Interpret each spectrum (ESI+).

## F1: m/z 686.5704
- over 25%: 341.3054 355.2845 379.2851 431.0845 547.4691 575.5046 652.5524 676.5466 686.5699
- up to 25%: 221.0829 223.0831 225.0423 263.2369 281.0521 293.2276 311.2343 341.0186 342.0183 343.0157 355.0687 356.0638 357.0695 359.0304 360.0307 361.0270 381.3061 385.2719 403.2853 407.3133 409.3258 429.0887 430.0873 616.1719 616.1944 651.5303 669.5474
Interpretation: [M+NH4]+ of DG 18:0_22:6, C43H72O5 (rule-based lipid annotation). Chain lengths come from the fragments; sn-positions and double-bond positions are open. Elutes at 480 s.
Peak assignments: 686.5699: C43H76NO5+ precursor | 669.5474: C43H73O5+ (NH3 lost) | 575.5046: C37H67O4+ | 403.2853: C25H39O4+ | 379.2851: C23H39O4+ | 355.2845: C21H39O4+ | 341.3054: C21H41O3+ | 293.2276: C22H29+ | 263.2369: C18H31O+ | 221.0829: C15H11NO+•

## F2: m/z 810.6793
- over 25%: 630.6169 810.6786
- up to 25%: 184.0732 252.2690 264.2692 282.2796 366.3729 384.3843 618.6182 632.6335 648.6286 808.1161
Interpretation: Fragments are those of a hexosylceramide. Mass fits HexCer 18:1;O2/24:1, C48H91NO8, as [M+H]+. Elutes at 492 s.
Peak assignments: 810.6786: C48H92NO8+ precursor | 648.6286: C42H82NO3+ | 632.6335: C42H82NO2+ | 630.6169: C42H80NO2+ | 618.6182: C41H80NO2+ | 384.3843: C24H50NO2+ | 282.2796: C18H36NO+ | 264.2692: C18H34N+ | 252.2690: C17H34N+

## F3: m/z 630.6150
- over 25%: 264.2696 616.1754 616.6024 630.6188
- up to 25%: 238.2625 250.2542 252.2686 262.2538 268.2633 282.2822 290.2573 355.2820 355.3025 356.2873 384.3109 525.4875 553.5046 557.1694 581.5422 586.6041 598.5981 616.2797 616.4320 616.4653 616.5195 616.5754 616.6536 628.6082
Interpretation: Best ion formula, uncertain: C42H80NO2+. Confidence 0.80. Elutes at 494 s.
Peak assignments: 630.6188: C42H80NO2+ precursor | 616.6024: C41H78NO2+ (CH2 lost) | 268.2633: C17H34NO+ | 264.2696: C18H34N+ | 262.2538: C18H32N+ | 252.2686: C17H34N+ | 250.2542: C17H32N+

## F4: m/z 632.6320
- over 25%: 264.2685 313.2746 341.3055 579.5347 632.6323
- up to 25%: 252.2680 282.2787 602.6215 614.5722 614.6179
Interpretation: Level 4: C42H82NO2+. Elutes at 501 s.
Peak assignments: 632.6323: C42H82NO2+ precursor | 282.2787: C18H36NO+ | 264.2685: C18H34N+ | 252.2680: C17H34N+

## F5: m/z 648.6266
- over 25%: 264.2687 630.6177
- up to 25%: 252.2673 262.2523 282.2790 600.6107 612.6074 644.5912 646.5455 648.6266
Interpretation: Lipid: Cer 18:1;O2/24:1 (C42H81NO3, [M+H]+). Double-bond positions are not determined. Elutes at 509 s.
Peak assignments: 648.6266: C42H82NO3+ precursor | 630.6177: C42H80NO2+ (H2O lost) | 612.6074: C42H78NO+ (2 H2O lost) | 282.2790: C18H36NO+ | 264.2687: C18H34N+ | 262.2523: C18H32N+

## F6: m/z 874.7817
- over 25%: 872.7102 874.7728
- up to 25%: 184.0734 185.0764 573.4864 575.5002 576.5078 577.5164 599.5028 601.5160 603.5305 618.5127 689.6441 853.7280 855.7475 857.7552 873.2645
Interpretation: [M+NH4]+ of TG 52:3, C55H100O6 (rule-based lipid annotation). Only the total of carbons and double bonds is known. Elutes at 540 s.
Peak assignments: 689.6441: C45H85O4+

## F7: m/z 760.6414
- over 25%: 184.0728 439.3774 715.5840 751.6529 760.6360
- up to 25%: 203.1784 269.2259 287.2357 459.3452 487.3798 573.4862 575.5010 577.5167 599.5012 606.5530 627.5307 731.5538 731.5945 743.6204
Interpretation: [M+NH4]+ of TG 44:4, C47H82O6 (rule-based lipid annotation). Elutes at 552 s.
Peak assignments: 743.6204: C47H83O6+ (NH3 lost) | 487.3798: C31H51O4+ | 459.3452: C29H47O4+ | 439.3774: C27H51O4+

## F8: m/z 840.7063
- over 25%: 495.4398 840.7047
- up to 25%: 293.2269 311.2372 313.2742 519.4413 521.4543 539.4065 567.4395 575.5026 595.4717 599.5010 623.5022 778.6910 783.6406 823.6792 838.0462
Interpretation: Lipid: TG 50:6 (C53H90O6, [M+NH4]+). Sum composition; the individual chains are not resolved. Elutes at 581 s.
Peak assignments: 840.7047: C53H94NO6+ precursor | 823.6792: C53H91O6+ (NH3 lost) | 783.6406: C49H85NO6+• | 623.5022: C41H67O4+ | 595.4717: C39H63O4+ | 575.5026: C37H67O4+ | 567.4395: C37H59O4+ | 519.4413: C33H59O4+ | 495.4398: C31H59O4+ | 311.2372: C22H31O+ | 293.2269: C22H29+

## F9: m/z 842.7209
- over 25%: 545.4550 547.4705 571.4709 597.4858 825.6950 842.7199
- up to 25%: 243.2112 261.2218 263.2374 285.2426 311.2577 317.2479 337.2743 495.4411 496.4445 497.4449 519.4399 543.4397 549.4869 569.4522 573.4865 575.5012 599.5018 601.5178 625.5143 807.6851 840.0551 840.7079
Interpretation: triacylglycerol; TG 50:5; C53H92O6; [M+NH4]+. Elutes at 582 s.
Peak assignments: 842.7199: C53H96NO6+ precursor | 825.6950: C53H93O6+ (NH3 lost) | 807.6851: C53H91O5+ (H2O + NH3 lost) | 601.5178: C39H69O4+ | 599.5018: C39H67O4+ | 597.4858: C39H65O4+ | 575.5012: C37H67O4+ | 573.4865: C37H65O4+ | 571.4709: C37H63O4+ | 547.4705: C35H63O4+ | 545.4550: C35H61O4+ | 543.4397: C35H59O4+ | 519.4399: C33H59O4+ | 495.4411: C31H59O4+ | 337.2743: C21H37O3+ | 263.2374: C18H31O+ | 261.2218: C18H29O+

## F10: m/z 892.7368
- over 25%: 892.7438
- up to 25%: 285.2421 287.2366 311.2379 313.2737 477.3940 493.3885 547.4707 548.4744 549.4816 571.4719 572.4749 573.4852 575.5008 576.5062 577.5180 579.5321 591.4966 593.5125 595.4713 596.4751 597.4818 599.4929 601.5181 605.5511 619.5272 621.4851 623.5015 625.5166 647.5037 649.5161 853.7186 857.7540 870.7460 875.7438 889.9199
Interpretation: Lipid: TG 54:8 (C57H94O6, [M+NH4]+). Elutes at 590 s.
Peak assignments: 892.7438: C57H98NO6+ precursor | 853.7186: C54H95NO6+• | 647.5037: C43H67O4+ | 625.5166: C41H69O4+ | 623.5015: C41H67O4+ | 621.4851: C41H65O4+ | 619.5272: C39H71O5+ | 601.5181: C39H69O4+ | 595.4713: C39H63O4+ | 593.5125: C37H69O5+ | 591.4966: C37H67O5+ | 577.5180: C37H69O4+ | 571.4719: C37H63O4+ | 547.4707: C35H63O4+ | 493.3885: C30H53O5+ | 477.3940: C30H53O4+ | 313.2737: C19H37O3+ | 311.2379: C22H31O+ | 285.2421: C17H33O3+

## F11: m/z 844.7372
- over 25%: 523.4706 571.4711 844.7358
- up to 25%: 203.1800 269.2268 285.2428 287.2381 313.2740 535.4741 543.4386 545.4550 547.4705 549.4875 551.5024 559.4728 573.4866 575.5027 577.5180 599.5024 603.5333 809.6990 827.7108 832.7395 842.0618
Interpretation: triacylglycerol; TG 50:4; C53H94O6; [M+NH4]+. Only the total of carbons and double bonds is known. Elutes at 602 s.
Peak assignments: 844.7358: C53H98NO6+ precursor | 827.7108: C53H95O6+ (NH3 lost) | 603.5333: C39H71O4+ | 599.5024: C39H67O4+ | 577.5180: C37H69O4+ | 575.5027: C37H67O4+ | 573.4866: C37H65O4+ | 571.4711: C37H63O4+ | 551.5024: C35H67O4+ | 547.4705: C35H63O4+ | 545.4550: C35H61O4+ | 523.4706: C33H63O4+ | 313.2740: C19H37O3+ | 287.2381: C20H31O+ | 285.2428: C17H33O3+ | 269.2268: C20H29+ | 203.1800: C15H23+

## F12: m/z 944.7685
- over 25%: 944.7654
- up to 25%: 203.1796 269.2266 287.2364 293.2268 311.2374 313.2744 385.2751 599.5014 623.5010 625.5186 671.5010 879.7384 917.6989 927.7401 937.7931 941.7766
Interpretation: Lipid: TG 58:10 (C61H98O6, [M+NH4]+). Only the total of carbons and double bonds is known. Elutes at 603 s.
Peak assignments: 944.7654: C61H102NO6+ precursor | 927.7401: C61H99O6+ (NH3 lost) | 671.5010: C45H67O4+ | 623.5010: C41H67O4+ | 599.5014: C39H67O4+ | 313.2744: C19H37O3+ | 311.2374: C22H31O+ | 287.2364: C20H31O+ | 269.2266: C20H29+ | 203.1796: C15H23+

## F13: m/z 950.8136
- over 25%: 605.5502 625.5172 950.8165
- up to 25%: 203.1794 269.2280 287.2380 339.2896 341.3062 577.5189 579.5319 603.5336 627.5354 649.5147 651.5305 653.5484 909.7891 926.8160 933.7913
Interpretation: [M+NH4]+ of TG 58:7, C61H104O6 (rule-based lipid annotation). Only the total of carbons and double bonds is known. Elutes at 633 s.
Peak assignments: 950.8165: C61H108NO6+ precursor | 909.7891: C59H105O6+ (C2H3N lost) | 653.5484: C43H73O4+ | 627.5354: C41H71O4+ | 625.5172: C41H69O4+ | 605.5502: C39H73O4+ | 603.5336: C39H71O4+ | 341.3062: C21H41O3+ | 339.2896: C21H39O3+

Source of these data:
Organism or sample type: Rattus norvegicus
Preparation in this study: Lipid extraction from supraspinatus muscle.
Setting: left shoulder
Material: supraspinatus muscle
Time: 60 days after surgery
Health: rotator cuff tear
Project: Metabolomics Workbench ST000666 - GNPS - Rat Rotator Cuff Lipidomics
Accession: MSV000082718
